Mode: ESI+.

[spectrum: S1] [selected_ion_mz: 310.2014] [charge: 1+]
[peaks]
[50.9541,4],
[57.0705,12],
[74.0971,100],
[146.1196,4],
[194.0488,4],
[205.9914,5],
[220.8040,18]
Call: Composition C17H28NO4+; not identified further. Estimated probability 0.95. RT = 434 s.
Assigned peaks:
- 57.0705: C4H9+
- 74.0971: C4H12N+

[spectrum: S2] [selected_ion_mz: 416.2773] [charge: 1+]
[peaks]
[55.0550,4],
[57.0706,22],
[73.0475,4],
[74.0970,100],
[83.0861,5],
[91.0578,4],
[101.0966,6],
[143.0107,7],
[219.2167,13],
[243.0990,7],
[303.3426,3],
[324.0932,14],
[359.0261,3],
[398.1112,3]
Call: Composition C18H43NO7P+; not identified further. Estimated probability 0.99. RT = 444 s.
Assigned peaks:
- 55.0550: C4H7+
- 57.0706: C4H9+
- 83.0861: C6H11+
- 101.0966: C6H13O+
- 143.0107: C2H8O5P+
- 243.0990: C8H20O6P+

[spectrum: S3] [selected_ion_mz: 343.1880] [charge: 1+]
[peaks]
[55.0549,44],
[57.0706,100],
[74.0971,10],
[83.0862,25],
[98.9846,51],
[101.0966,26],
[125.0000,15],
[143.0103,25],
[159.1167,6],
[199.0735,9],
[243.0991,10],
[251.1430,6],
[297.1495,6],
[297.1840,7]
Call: C14H32O7P+; most likely C14H31O7P as [M+H]+. No structure assigned. Estimated probability 0.97. RT = 444 s.
Assigned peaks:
- 55.0549: C4H7+
- 57.0706: C4H9+
- 83.0862: C6H11+
- 98.9846: H4O4P+
- 101.0966: C6H13O+
- 125.0000: C2H6O4P+
- 143.0103: C2H8O5P+
- 159.1167: C12H15+
- 199.0735: C6H16O5P+
- 243.0991: C8H20O6P+
- 297.1840: C13H30O5P+ (loss of CH2O2)
Possible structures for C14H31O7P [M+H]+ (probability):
- bis(2-butoxyethyl) 2-hydroxyethyl phosphate, CCCCOCCOP(=O)(OCCO)OCCOCCCC (0.24)
- CCCCOCCOCCOP(=O)(O)OCCOCCCC (in silico) (0.05)
- something else (0.71)

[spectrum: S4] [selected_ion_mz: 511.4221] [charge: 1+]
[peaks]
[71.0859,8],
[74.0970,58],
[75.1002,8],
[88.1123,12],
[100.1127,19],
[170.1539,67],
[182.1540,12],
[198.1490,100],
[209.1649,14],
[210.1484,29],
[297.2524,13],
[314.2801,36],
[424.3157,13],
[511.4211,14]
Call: C28H55N4O4+; most likely C28H54N4O4 as [M+H]+. No structure assigned. Estimated probability 0.94. RT = 448 s.
Assigned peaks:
- 71.0859: C5H11+
- 74.0970: C4H12N+
- 88.1123: C5H14N+
- 100.1127: C6H14N+
- 170.1539: C10H20NO+
- 182.1540: C11H20NO+
- 198.1490: C11H20NO2+
- 209.1649: C12H21N2O+
- 210.1484: C10H18N4O+•
- 511.4211: precursor
Possible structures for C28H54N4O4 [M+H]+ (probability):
- CCCCCNC(=O)CCCCC(=O)NCCCCCCNC(=O)CCCCC(=O)NCCCCC (in silico) (0.17)
- something else (0.83)

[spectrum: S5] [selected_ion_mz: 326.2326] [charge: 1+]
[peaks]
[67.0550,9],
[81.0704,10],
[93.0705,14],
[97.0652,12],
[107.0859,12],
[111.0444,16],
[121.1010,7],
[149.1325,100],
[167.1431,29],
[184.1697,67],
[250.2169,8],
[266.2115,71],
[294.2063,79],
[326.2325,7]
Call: Composition C18H32NO4+; not identified further. Estimated probability 1.00. RT = 449 s.
Assigned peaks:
- 67.0550: C5H7+
- 81.0704: C6H9+
- 93.0705: C7H9+
- 97.0652: C6H9O+
- 107.0859: C8H11+
- 111.0444: C6H7O2+
- 121.1010: C9H13+
- 149.1325: C11H17+
- 167.1431: C11H19O+
- 184.1697: C11H22NO+
- 250.2169: C16H28NO+ (loss of C2H4O3)
- 266.2115: C16H28NO2+ (loss of C2H4O2)
- 294.2063: C17H28NO3+ (loss of CH4O)
- 326.2325: precursor

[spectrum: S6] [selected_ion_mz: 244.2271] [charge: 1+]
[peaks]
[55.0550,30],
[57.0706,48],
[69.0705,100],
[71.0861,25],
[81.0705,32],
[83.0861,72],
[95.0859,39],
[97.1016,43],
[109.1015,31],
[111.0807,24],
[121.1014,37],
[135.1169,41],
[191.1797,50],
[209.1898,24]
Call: Composition C14H30NO2+; not identified further. Estimated probability 1.00. RT = 463 s.
Assigned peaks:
- 55.0550: C4H7+
- 57.0706: C4H9+
- 69.0705: C5H9+
- 71.0861: C5H11+
- 81.0705: C6H9+
- 83.0861: C6H11+
- 95.0859: C7H11+
- 97.1016: C7H13+
- 109.1015: C8H13+
- 111.0807: C7H11O+
- 121.1014: C9H13+
- 191.1797: C14H23+ (loss of 2 H2O + NH3)
- 209.1898: C14H25O+ (loss of H2O + NH3)

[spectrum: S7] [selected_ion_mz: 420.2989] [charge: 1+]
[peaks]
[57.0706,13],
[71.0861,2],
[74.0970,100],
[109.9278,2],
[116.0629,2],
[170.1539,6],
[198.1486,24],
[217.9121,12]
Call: Unknown. RT = 473 s

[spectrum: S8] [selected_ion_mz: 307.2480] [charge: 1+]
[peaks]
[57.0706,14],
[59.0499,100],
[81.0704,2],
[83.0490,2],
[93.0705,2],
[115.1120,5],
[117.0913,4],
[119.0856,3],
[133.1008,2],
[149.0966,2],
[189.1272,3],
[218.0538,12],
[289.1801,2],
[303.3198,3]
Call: C16H35O5+; most likely C16H34O5 as [M+H]+. No structure assigned. Estimated probability 0.95. RT = 487 s.
Assigned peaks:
- 57.0706: C4H9+
- 59.0499: C3H7O+
- 115.1120: C7H15O+
Possible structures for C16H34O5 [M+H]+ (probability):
- CCCCOCC(C)OCC(C)OCC(C)OCC(C)O (0.30)
- 3-[3-[3-(3-butoxypropoxy)propoxy]propoxy]propan-1-ol, CCCCOCCCOCCCOCCCOCCCO (0.24)
- 2-[2-[2-(2-butoxypropoxy)propoxy]propoxy]propan-1-ol, CCCCOC(C)COC(C)COC(C)COC(C)CO (0.05)
- something else (0.41)

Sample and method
Source given for the study: environmental samples
Acquired on: Q Exactive
This injection: method: LC-MS/MS positive mode, Q Exactive; setting: shipboard incubation experiment; material: seawater dissolved organic matter (PPL extract)
Title: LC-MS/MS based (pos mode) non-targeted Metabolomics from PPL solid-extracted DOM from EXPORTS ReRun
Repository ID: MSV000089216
